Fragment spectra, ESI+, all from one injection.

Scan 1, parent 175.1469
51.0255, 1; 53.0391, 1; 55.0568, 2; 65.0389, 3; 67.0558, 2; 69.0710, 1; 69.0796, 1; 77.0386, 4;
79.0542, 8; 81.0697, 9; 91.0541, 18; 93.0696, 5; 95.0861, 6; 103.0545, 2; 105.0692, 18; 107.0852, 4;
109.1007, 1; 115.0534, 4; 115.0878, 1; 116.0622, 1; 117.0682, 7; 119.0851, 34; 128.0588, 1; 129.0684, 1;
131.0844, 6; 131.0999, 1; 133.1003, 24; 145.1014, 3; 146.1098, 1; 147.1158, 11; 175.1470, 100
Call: Ion formula C13H19+; adduct and structure open. tR 10.7 min.

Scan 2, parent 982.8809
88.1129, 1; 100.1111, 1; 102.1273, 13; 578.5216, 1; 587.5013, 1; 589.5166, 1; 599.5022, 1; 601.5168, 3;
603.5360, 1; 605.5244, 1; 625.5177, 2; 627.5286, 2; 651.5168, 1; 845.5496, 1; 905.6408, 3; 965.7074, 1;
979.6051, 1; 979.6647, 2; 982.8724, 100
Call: Ion formula C63H116NO6+; adduct and structure open. Class: Glycerolipids. tR 10.3 min.

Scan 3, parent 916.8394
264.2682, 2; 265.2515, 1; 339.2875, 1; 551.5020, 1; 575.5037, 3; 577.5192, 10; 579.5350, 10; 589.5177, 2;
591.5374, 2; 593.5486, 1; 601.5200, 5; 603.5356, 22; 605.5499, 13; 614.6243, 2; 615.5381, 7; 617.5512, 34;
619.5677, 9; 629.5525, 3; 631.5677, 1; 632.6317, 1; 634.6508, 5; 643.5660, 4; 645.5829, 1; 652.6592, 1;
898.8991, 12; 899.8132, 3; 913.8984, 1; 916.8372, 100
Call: [M+NH4]+ of TG 55:3, C58H106O6 (rule-based lipid annotation). Sum composition; the individual chains are not resolved. tR 10.8 min.

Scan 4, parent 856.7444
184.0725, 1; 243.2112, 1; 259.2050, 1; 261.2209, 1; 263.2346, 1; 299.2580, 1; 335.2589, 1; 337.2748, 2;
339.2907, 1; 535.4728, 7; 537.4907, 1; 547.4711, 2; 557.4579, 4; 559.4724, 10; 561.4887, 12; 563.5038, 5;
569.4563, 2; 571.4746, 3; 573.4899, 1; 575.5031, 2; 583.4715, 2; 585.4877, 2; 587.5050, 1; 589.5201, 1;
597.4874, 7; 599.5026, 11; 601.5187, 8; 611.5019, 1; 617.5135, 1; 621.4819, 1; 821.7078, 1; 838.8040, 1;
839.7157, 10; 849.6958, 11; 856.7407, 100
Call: Level 3: TG 51:5 | C54H94O6 | [M+NH4]+. Sum composition; the individual chains are not resolved. tR 9.9 min.

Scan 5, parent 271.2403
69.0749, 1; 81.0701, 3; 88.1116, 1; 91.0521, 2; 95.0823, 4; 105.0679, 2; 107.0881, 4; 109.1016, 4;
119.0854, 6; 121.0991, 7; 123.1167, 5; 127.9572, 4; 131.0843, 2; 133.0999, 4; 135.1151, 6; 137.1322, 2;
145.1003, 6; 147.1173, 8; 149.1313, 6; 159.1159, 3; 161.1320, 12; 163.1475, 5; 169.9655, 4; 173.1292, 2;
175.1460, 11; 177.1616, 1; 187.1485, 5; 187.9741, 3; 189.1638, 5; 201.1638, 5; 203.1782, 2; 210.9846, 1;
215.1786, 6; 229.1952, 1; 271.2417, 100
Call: Ion formula C20H31+; adduct and structure open. tR 10.7 min.

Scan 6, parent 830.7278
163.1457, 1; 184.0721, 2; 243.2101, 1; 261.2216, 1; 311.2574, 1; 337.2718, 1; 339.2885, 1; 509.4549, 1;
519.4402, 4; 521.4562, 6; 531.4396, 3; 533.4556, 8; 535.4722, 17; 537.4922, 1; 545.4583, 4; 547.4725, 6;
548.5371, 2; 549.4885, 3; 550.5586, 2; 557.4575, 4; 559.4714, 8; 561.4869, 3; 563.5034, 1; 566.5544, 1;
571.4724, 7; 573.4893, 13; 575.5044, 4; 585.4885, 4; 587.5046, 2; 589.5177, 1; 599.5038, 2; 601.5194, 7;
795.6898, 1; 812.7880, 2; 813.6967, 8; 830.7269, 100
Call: Lipid: TG 49:4 (C52H92O6, [M+NH4]+). Sum composition; the individual chains are not resolved. tR 9.8 min.

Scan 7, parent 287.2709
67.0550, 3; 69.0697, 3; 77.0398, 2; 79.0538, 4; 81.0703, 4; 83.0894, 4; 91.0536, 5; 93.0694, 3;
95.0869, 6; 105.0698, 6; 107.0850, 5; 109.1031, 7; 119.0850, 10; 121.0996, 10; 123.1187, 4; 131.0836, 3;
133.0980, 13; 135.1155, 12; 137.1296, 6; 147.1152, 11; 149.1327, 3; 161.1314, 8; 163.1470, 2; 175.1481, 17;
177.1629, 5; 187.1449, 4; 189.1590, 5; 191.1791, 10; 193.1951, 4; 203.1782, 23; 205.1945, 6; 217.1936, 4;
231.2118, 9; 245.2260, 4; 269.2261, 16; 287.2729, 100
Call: Ion formula C21H35+; adduct and structure open. tR 10.5 min.

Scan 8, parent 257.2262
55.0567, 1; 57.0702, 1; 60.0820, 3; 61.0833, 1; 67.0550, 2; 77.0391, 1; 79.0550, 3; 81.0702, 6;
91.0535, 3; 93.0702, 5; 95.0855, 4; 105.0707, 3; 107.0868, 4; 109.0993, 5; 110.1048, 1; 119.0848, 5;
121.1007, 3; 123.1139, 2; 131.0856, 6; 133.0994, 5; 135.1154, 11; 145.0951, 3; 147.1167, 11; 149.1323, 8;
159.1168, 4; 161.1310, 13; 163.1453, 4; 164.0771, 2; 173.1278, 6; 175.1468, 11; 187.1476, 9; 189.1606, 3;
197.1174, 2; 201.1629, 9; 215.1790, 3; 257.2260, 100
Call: Ion formula C19H29+; adduct and structure open. tR 10.5 min.
Candidates, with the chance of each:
0.16 Androstane-3,17-diol, CC12CCC3C(CCC4CC(O)CCC43C)C1CCC2O as [M+H-2H2O]+
0.09 CC12CCCC1C1CC=C3CC(O)CCC3(C)C1CC2 as [M+H-H2O]+
0.09 CC12CCCC=C1CCC1C2CCC2(C)C(O)CCC12 as [M+H-H2O]+
0.66 other

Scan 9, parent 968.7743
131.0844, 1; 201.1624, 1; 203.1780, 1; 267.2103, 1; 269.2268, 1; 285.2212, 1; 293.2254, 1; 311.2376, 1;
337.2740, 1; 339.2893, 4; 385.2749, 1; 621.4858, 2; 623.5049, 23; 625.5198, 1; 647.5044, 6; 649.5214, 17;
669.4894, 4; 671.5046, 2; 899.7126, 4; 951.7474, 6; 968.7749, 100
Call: [M+NH4]+ of TG 60:12, C63H98O6 (rule-based lipid annotation). tR 9.9 min.

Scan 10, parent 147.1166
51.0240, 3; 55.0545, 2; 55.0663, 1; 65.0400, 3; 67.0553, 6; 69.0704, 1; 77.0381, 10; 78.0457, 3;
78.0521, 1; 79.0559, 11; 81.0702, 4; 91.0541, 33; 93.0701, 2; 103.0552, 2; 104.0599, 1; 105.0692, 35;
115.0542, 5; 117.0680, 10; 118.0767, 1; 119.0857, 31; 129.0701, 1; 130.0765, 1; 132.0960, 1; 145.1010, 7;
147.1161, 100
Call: Ion formula C11H15+; adduct and structure open. tR 10.7 min.

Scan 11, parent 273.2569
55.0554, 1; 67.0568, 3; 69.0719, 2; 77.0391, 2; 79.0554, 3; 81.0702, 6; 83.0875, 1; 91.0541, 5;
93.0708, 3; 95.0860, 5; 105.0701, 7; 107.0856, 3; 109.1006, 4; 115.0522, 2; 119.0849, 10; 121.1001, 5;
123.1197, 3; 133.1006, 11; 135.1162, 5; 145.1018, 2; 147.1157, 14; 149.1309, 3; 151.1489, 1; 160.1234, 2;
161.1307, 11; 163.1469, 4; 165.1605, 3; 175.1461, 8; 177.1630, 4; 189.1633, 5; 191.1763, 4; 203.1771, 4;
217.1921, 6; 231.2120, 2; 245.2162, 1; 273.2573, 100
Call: Ion formula C20H33+; adduct and structure open. tR 10.7 min.

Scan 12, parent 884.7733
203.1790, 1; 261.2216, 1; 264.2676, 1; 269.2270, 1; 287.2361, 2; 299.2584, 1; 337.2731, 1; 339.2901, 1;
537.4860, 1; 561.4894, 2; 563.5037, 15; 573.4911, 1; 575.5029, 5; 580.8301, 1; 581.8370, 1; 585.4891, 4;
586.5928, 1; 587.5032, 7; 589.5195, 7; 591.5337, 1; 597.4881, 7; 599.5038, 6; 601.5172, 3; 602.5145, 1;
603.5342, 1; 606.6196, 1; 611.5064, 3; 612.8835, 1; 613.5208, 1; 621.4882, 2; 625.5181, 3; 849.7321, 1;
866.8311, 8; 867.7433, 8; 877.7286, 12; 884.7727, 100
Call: triacylglycerol; TG 53:5; C56H98O6; [M+NH4]+. tR 10.2 min.

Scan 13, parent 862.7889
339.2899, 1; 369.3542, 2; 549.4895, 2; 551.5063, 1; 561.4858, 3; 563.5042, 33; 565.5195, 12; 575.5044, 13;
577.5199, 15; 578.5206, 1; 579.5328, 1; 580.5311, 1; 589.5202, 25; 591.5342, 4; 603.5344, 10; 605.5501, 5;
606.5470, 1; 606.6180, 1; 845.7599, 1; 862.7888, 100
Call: Level 3: TG 51:2 | C54H100O6 | [M+NH4]+. Only the total of carbons and double bonds is known. tR 10.5 min.

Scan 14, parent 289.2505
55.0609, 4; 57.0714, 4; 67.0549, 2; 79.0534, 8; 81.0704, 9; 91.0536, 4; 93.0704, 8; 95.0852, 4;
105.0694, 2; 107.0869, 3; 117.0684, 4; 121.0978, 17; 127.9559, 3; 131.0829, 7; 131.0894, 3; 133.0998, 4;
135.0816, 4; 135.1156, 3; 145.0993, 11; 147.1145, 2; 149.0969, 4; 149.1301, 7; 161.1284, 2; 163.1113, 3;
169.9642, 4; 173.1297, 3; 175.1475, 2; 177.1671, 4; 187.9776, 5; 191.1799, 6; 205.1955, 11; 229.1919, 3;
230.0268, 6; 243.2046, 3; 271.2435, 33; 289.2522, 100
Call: Ion formula C20H33O+; adduct and structure open. tR 10.5 min.

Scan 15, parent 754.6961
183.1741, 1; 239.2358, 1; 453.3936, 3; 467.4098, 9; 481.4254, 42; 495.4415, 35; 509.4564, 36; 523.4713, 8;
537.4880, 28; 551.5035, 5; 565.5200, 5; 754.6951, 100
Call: [M+NH4]+ of TG 43:0, C46H88O6 (rule-based lipid annotation). tR 9.9 min.

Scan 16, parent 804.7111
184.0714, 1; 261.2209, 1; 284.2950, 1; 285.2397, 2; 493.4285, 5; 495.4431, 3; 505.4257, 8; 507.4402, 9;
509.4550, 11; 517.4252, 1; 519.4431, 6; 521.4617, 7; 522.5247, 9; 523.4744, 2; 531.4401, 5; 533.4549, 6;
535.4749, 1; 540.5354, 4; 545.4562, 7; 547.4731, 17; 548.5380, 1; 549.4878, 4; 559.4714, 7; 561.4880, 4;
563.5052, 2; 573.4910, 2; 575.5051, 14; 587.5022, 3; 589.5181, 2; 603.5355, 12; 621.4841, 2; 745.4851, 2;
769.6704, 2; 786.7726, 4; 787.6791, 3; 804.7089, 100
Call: Ion formula C50H94NO6+; adduct and structure open. Class: Glycerolipids. tR 9.8 min.

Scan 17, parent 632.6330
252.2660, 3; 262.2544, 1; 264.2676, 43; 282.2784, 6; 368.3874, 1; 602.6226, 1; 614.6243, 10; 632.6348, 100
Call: Level 3: Cer 18:1;O2/24:0 | C42H83NO3 | [M+H-H2O]+. tR 10.6 min.

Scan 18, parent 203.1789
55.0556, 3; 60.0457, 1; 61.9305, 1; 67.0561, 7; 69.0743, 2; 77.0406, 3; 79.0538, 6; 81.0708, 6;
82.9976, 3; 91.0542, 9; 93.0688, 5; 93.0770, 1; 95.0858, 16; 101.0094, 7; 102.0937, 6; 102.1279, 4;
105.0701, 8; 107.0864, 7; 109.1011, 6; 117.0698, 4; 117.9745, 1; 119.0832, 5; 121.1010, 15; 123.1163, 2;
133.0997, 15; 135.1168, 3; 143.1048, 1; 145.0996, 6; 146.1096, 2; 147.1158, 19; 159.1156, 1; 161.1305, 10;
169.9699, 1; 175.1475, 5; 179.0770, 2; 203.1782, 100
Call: Ion formula C15H23+; adduct and structure open. tR 10.9 min.

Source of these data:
Preparation in this study: Serum lipid extraction.
Study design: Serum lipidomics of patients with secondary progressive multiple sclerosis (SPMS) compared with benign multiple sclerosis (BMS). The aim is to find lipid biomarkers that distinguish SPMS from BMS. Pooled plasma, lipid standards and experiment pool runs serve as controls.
Sample metadata: method: LC-QTOF positive mode; run type: pooled QC
Title: Metabolomics Workbench ST000688 - GNPS - Biomarkers for different types of Multiple Scelerosis (MS) (BMS vs SPMS lipidomics)
MassIVE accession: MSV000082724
